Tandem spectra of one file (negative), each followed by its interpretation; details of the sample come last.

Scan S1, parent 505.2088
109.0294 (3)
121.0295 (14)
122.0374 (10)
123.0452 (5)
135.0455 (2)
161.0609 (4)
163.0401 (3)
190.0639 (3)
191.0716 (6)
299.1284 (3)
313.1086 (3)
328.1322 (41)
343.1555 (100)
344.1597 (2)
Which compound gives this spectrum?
Ion C26H33O10-, likely [M-H]- of C26H34O10; structure open. Likely class: Lignan glycosides. Collision energy 27.5.
Structure candidates for C26H34O10 [M-H]-, most likely first: COc1cc(CC2COCC2Cc2ccc(OC3OC(CO)C(O)C(O)C3O)c(OC)c2)ccc1O (in silico): 0.13; other: 0.87
Peak formulas, by exact mass: 121.0295 C7H5O2-; 123.0452 C7H7O2-; 191.0716 C11H11O3-; 328.1322 C19H20O5-•; 343.1555 C20H23O5-

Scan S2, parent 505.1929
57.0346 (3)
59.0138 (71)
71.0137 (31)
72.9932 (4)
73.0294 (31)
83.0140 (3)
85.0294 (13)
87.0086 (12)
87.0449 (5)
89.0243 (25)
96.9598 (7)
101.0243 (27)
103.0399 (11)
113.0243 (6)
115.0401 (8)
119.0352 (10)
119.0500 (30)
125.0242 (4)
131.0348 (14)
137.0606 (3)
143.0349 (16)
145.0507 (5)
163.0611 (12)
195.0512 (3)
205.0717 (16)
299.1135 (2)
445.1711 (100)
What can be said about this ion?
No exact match. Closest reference: 2-(4-Methoxyphenyl)ethyl 6-O-alpha-L-arabinopyranosyl-beta-D-glucopyranoside, COc1ccc(CCOC2OC(COC3OCC(O)C(O)C3O)C(O)C(O)C2O)cc1 ([M+HCOO]- 491.1770), shifted by +14.0157 (+CH2). That gives C21H32O11 ([M+HCOO]-). Likely change: one more CH2 (methylated form or homolog). The formula is firmer than the structure. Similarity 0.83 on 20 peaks. Collision energy 27.5.
Peak formulas, by exact mass: 57.0346 C3H5O-; 59.0138 C2H3O2-; 71.0137 C3H3O2-; 72.9932 C2HO3-; 73.0294 C3H5O2-; 83.0140 C4H3O2-; 85.0294 C4H5O2-; 87.0086 C3H3O3-; 87.0449 C4H7O2-; 89.0243 C3H5O3-; 101.0243 C4H5O3-; 103.0399 C4H7O3-; 113.0243 C5H5O3-; 115.0401 C5H7O3-; 119.0352 C4H7O4-; 125.0242 C6H5O3-; 131.0348 C5H7O4-; 143.0349 C6H7O4-; 145.0507 C6H9O4-; 163.0611 C6H11O5-; 205.0717 C8H13O6-; 445.1711 C20H29O11- loss of C2H4O2

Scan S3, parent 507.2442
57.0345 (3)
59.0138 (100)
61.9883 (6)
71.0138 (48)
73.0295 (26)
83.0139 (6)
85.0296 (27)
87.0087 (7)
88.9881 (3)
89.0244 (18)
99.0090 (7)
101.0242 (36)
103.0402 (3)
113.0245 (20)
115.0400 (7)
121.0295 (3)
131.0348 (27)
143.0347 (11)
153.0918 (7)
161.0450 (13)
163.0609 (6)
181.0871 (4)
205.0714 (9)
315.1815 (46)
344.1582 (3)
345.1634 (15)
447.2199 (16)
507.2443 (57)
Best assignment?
Ion C23H39O12-, likely [M+CH3COO]- of C21H36O10; structure open. Likely class: Prenol lipids. Collision energy 27.5.
Peak formulas, by exact mass: 59.0138 C2H3O2-; 71.0138 C3H3O2-; 73.0295 C3H5O2-; 83.0139 C4H3O2-; 85.0296 C4H5O2-; 87.0087 C3H3O3-; 89.0244 C3H5O3-; 99.0090 C4H3O3-; 101.0242 C4H5O3-; 113.0245 C5H5O3-; 115.0400 C5H7O3-; 131.0348 C5H7O4-; 143.0347 C6H7O4-; 153.0918 C9H13O2-; 161.0450 C6H9O5-; 163.0609 C6H11O5-; 205.0714 C8H13O6-; 315.1815 C16H27O6-; 507.2443 precursor

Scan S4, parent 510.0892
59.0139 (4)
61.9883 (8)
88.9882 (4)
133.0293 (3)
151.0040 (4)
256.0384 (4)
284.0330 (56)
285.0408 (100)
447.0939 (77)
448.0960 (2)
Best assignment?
Ion C21H20NO14-; neutral C21H21NO14, RDBE 12; structure open. Collision energy 27.5.
Peak formulas, by exact mass: 284.0330 C15H8O6-•; 285.0408 C15H9O6-

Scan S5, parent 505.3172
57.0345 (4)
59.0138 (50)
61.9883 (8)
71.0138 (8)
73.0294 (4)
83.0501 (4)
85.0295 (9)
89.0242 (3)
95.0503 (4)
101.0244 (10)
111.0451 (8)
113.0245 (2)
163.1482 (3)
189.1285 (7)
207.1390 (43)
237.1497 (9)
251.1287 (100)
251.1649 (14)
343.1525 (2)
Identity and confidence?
Tentative composition C29H45O7-. Collision energy 27.5.
Peak formulas, by exact mass: 59.0138 C2H3O2-; 71.0138 C3H3O2-; 85.0295 C4H5O2-; 101.0244 C4H5O3-; 111.0451 C6H7O2-; 189.1285 C13H17O-; 207.1390 C13H19O2-; 237.1497 C14H21O3-; 251.1287 C14H19O4-; 251.1649 C15H23O3-

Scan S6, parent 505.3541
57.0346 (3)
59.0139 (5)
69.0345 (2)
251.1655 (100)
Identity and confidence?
C30H49O6- fits the precursor and fragments; [M-H]- of C30H50O6. Structure not assigned. Collision energy 27.5.
Peak formulas, by exact mass: 59.0139 C2H3O2-; 251.1655 C15H23O3-

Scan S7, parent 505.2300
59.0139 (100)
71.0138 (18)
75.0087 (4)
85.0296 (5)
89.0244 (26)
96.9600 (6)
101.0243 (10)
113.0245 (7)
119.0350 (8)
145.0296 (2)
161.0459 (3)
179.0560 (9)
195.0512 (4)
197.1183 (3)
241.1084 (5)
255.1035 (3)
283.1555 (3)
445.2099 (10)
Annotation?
Composition C23H37O12-; not identified further. Collision energy 27.5.
Peak formulas, by exact mass: 59.0139 C2H3O2-; 71.0138 C3H3O2-; 85.0296 C4H5O2-; 89.0244 C3H5O3-; 101.0243 C4H5O3-; 113.0245 C5H5O3-; 119.0350 C4H7O4-; 179.0560 C6H11O6-; 241.1084 C12H17O5-; 445.2099 C21H33O10- loss of C2H4O2

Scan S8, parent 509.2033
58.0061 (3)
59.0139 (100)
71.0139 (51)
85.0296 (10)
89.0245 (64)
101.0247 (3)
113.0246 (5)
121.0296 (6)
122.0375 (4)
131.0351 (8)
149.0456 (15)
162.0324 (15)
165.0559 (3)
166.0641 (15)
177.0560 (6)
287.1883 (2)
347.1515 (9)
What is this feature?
Ion C25H33O11-, likely [M-H]- of C25H34O11; structure open. Likely class: Lignan glycosides. Collision energy 27.5.
Peak formulas, by exact mass: 59.0139 C2H3O2-; 71.0139 C3H3O2-; 85.0296 C4H5O2-; 89.0245 C3H5O3-; 113.0246 C5H5O3-; 121.0296 C7H5O2-; 131.0351 C5H7O4-; 149.0456 C5H9O5-; 162.0324 C9H6O3-•; 166.0641 C9H10O3-•; 177.0560 C10H9O3-; 347.1515 C19H23O6-

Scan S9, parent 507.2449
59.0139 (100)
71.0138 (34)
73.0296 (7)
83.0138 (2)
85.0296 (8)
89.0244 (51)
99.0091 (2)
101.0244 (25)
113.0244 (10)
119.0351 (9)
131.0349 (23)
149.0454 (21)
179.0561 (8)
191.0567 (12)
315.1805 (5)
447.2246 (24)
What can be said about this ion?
Ion C23H39O12-, likely [M+CH3COO]- of C21H36O10; structure open. Likely class: Prenol lipids. Collision energy 27.5.
Peak formulas, by exact mass: 59.0139 C2H3O2-; 71.0138 C3H3O2-; 73.0296 C3H5O2-; 85.0296 C4H5O2-; 89.0244 C3H5O3-; 101.0244 C4H5O3-; 113.0244 C5H5O3-; 119.0351 C4H7O4-; 131.0349 C5H7O4-; 149.0454 C5H9O5-; 179.0561 C6H11O6-; 191.0567 C7H11O6-; 447.2246 C21H35O10- loss of C2H4O2

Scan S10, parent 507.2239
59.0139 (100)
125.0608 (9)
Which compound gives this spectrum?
Ion C26H35O10-, likely [M-H]- of C26H36O10; structure open. Collision energy 27.5.
Peak formulas, by exact mass: 59.0139 C2H3O2-; 125.0608 C7H9O2-

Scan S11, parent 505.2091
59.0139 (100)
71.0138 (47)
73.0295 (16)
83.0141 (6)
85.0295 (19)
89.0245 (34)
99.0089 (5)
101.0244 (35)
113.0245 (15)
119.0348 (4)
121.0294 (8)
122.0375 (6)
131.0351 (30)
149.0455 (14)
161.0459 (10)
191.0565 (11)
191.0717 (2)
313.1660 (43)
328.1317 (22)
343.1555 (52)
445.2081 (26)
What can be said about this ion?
Best formula C26H34O10 as [M-H]-; not identified further. Collision energy 27.5.
Peak formulas, by exact mass: 59.0139 C2H3O2-; 71.0138 C3H3O2-; 73.0295 C3H5O2-; 83.0141 C4H3O2-; 85.0295 C4H5O2-; 89.0245 C3H5O3-; 99.0089 C4H3O3-; 101.0244 C4H5O3-; 113.0245 C5H5O3-; 119.0348 C4H7O4-; 121.0294 C7H5O2-; 131.0351 C5H7O4-; 149.0455 C5H9O5-; 161.0459 C6H9O5-; 191.0565 C7H11O6-; 313.1660 C16H25O6-; 328.1317 C19H20O5-•; 343.1555 C20H23O5-

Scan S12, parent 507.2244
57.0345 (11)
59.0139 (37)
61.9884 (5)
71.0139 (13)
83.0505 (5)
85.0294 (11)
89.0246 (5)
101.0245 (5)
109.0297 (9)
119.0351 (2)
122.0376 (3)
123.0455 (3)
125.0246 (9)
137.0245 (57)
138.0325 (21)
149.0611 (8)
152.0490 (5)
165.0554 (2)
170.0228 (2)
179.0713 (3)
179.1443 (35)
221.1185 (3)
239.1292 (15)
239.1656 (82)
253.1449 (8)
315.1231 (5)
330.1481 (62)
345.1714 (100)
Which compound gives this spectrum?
Ion C26H35O10-, likely [M-H]- of C26H36O10; structure open. Likely class: Lignan glycosides. Collision energy 27.5.
Peak formulas, by exact mass: 57.0345 C3H5O-; 59.0139 C2H3O2-; 71.0139 C3H3O2-; 83.0505 C5H7O-; 85.0294 C4H5O2-; 89.0246 C3H5O3-; 101.0245 C4H5O3-; 109.0297 C6H5O2-; 125.0246 C6H5O3-; 137.0245 C7H5O3-; 138.0325 C7H6O3-•; 149.0611 C9H9O2-; 179.1443 C12H19O-; 239.1292 C13H19O4-; 239.1656 C14H23O3-; 253.1449 C14H21O4-; 330.1481 C19H22O5-•; 345.1714 C20H25O5-

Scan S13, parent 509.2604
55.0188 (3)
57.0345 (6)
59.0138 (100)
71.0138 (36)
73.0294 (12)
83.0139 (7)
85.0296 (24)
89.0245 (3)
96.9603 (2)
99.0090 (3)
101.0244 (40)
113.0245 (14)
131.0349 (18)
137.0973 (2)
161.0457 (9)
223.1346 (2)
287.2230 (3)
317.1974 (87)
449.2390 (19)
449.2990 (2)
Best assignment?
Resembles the [M+HCOO]- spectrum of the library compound (CC1OC(OCC2OC(OCC3CCC4CC3C4(C)C)C(O)C(O)C2O)C(O)C(O)C1O, m/z 507.2447); the precursor differs by +H2. Likely C22H40O10, observed as [M+HCOO]-. The link is tentative. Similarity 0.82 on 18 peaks. Collision energy 27.5.
Peak formulas, by exact mass: 55.0188 C3H3O-; 57.0345 C3H5O-; 59.0138 C2H3O2-; 71.0138 C3H3O2-; 73.0294 C3H5O2-; 83.0139 C4H3O2-; 85.0296 C4H5O2-; 89.0245 C3H5O3-; 99.0090 C4H3O3-; 101.0244 C4H5O3-; 113.0245 C5H5O3-; 131.0349 C5H7O4-; 161.0457 C6H9O5-; 223.1346 C13H19O3-; 317.1974 C16H29O6-

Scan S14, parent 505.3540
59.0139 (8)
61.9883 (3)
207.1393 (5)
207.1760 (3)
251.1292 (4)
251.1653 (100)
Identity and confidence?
Best formula C30H50O6 as [M-H]-; not identified further. Collision energy 27.5.
Peak formulas, by exact mass: 59.0139 C2H3O2-; 207.1393 C13H19O2-; 251.1292 C14H19O4-; 251.1653 C15H23O3-

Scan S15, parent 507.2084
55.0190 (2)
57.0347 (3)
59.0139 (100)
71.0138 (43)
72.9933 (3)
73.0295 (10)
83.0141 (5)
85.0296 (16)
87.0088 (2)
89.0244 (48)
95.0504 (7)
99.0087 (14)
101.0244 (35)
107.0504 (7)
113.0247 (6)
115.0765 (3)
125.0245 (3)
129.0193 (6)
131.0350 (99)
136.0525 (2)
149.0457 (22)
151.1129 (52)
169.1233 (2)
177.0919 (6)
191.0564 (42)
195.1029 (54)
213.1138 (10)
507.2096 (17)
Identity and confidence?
Composition C22H35O13-; not identified further. Collision energy 27.5.
Peak formulas, by exact mass: 59.0139 C2H3O2-; 71.0138 C3H3O2-; 73.0295 C3H5O2-; 83.0141 C4H3O2-; 85.0296 C4H5O2-; 89.0244 C3H5O3-; 95.0504 C6H7O-; 99.0087 C4H3O3-; 101.0244 C4H5O3-; 107.0504 C7H7O-; 113.0247 C5H5O3-; 129.0193 C5H5O4-; 131.0350 C5H7O4-; 149.0457 C5H9O5-; 151.1129 C10H15O-; 177.0919 C11H13O2-; 191.0564 C7H11O6-; 195.1029 C11H15O3-; 213.1138 C11H17O4-; 507.2096 precursor

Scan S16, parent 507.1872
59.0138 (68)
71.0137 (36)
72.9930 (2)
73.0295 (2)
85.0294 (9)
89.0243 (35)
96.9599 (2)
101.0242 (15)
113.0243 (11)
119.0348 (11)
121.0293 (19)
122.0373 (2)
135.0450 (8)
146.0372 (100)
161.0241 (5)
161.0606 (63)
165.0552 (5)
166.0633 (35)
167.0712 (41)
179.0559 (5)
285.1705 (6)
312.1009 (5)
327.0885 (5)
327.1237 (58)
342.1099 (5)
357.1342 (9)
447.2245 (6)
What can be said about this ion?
Ion C25H31O11-, likely [M-H]- of C25H32O11; structure open. Collision energy 27.5.
Peak formulas, by exact mass: 59.0138 C2H3O2-; 71.0137 C3H3O2-; 85.0294 C4H5O2-; 89.0243 C3H5O3-; 101.0242 C4H5O3-; 113.0243 C5H5O3-; 119.0348 C4H7O4-; 121.0293 C7H5O2-; 135.0450 C8H7O2-; 146.0372 C9H6O2-•; 161.0241 C9H5O3-; 161.0606 C10H9O2-; 165.0552 C9H9O3-; 166.0633 C9H10O3-•; 167.0712 C9H11O3-; 179.0559 C6H11O6-; 285.1705 C15H25O5-; 327.0885 C18H15O6-; 327.1237 C19H19O5-; 357.1342 C20H21O6-

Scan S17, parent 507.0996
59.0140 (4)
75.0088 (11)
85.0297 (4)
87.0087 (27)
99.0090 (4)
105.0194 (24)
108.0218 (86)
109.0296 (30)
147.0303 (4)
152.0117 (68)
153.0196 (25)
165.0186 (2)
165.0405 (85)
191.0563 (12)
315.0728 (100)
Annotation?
Ion C19H23O16-, likely [M-H]- of C19H24O16; structure open. Collision energy 27.5.
Peak formulas, by exact mass: 75.0088 C2H3O3-; 85.0297 C4H5O2-; 87.0087 C3H3O3-; 99.0090 C4H3O3-; 105.0194 C3H5O4-; 108.0218 C6H4O2-•; 109.0296 C6H5O2-; 147.0303 C5H7O5-; 152.0117 C7H4O4-•; 153.0196 C7H5O4-; 165.0405 C5H9O6-; 191.0563 C7H11O6-; 315.0728 C13H15O9-

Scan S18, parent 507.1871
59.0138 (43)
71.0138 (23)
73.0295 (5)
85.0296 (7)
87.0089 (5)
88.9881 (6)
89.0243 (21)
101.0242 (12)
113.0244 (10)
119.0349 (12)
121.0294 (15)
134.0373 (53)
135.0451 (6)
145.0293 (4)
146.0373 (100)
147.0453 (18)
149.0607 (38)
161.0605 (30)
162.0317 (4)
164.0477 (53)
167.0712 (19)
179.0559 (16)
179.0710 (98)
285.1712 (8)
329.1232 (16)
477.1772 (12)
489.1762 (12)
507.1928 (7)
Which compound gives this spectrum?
Ion C25H31O11-, likely [M-H]- of C25H32O11; structure open. Collision energy 27.5.
Peak formulas, by exact mass: 59.0138 C2H3O2-; 71.0138 C3H3O2-; 73.0295 C3H5O2-; 85.0296 C4H5O2-; 87.0089 C3H3O3-; 88.9881 C2HO4-; 89.0243 C3H5O3-; 101.0242 C4H5O3-; 113.0244 C5H5O3-; 119.0349 C4H7O4-; 121.0294 C7H5O2-; 134.0373 C8H6O2-•; 135.0451 C8H7O2-; 145.0293 C9H5O2-; 146.0373 C9H6O2-•; 147.0453 C9H7O2-; 149.0607 C9H9O2-; 161.0605 C10H9O2-; 164.0477 C9H8O3-•; 167.0712 C9H11O3-; 179.0559 C6H11O6-; 179.0710 C10H11O3-; 285.1712 C15H25O5-; 477.1772 C24H29O10- loss of CH2O; 489.1762 C25H29O10- loss of H2O; 507.1928 precursor

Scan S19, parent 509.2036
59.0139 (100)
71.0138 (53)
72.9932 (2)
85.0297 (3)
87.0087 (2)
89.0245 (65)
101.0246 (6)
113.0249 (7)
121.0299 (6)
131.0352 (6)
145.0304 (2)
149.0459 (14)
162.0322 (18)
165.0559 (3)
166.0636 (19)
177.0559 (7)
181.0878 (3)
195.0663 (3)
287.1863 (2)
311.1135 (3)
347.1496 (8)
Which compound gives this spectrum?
Ion C25H33O11-, likely [M-H]- of C25H34O11; structure open. Collision energy 27.5.
Peak formulas, by exact mass: 59.0139 C2H3O2-; 71.0138 C3H3O2-; 89.0245 C3H5O3-; 101.0246 C4H5O3-; 113.0249 C5H5O3-; 121.0299 C7H5O2-; 131.0352 C5H7O4-; 149.0459 C5H9O5-; 162.0322 C9H6O3-•; 166.0636 C9H10O3-•; 177.0559 C10H9O3-; 347.1496 C19H23O6-

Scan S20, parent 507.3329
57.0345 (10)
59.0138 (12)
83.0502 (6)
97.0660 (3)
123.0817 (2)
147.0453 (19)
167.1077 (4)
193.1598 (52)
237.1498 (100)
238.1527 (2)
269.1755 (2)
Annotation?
Tentative composition C29H47O7-. Collision energy 27.5.
Peak formulas, by exact mass: 57.0345 C3H5O-; 59.0138 C2H3O2-; 83.0502 C5H7O-; 147.0453 C9H7O2-; 167.1077 C10H15O2-; 193.1598 C13H21O-; 237.1498 C14H21O3-

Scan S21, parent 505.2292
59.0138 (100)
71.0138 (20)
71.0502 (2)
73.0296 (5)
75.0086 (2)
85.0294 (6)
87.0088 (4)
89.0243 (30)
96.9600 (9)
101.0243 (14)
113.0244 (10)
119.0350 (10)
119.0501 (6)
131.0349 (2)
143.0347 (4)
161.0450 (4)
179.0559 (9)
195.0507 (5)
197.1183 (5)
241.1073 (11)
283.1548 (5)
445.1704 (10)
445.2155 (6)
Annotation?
Composition C23H37O12-; not identified further. Collision energy 27.5.
Peak formulas, by exact mass: 59.0138 C2H3O2-; 71.0138 C3H3O2-; 73.0296 C3H5O2-; 85.0294 C4H5O2-; 87.0088 C3H3O3-; 89.0243 C3H5O3-; 101.0243 C4H5O3-; 113.0244 C5H5O3-; 119.0350 C4H7O4-; 119.0501 C8H7O-; 179.0559 C6H11O6-; 195.0507 C6H11O7-; 197.1183 C11H17O3-; 283.1548 C15H23O5-

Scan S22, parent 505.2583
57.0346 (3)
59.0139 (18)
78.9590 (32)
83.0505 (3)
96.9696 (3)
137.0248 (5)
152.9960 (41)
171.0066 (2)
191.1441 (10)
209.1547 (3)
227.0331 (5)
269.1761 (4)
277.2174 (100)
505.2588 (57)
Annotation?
lysophosphatidylglycerol; LPG 18:3; C24H43O9P; [M-H]-. Collision energy 27.5.
Peak formulas, by exact mass: 59.0139 C2H3O2-; 78.9590 O3P-; 137.0248 C7H5O3-; 152.9960 C3H6O5P-; 191.1441 C13H19O-; 227.0331 C6H12O7P-; 277.2174 C18H29O2-; 505.2588 precursor

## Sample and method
Species named by the depositors: Illicium henryi
Acquired on: Q Exactive
Project: Reference metabolome of Illicium henryi, several tissues, redundant spectra removed
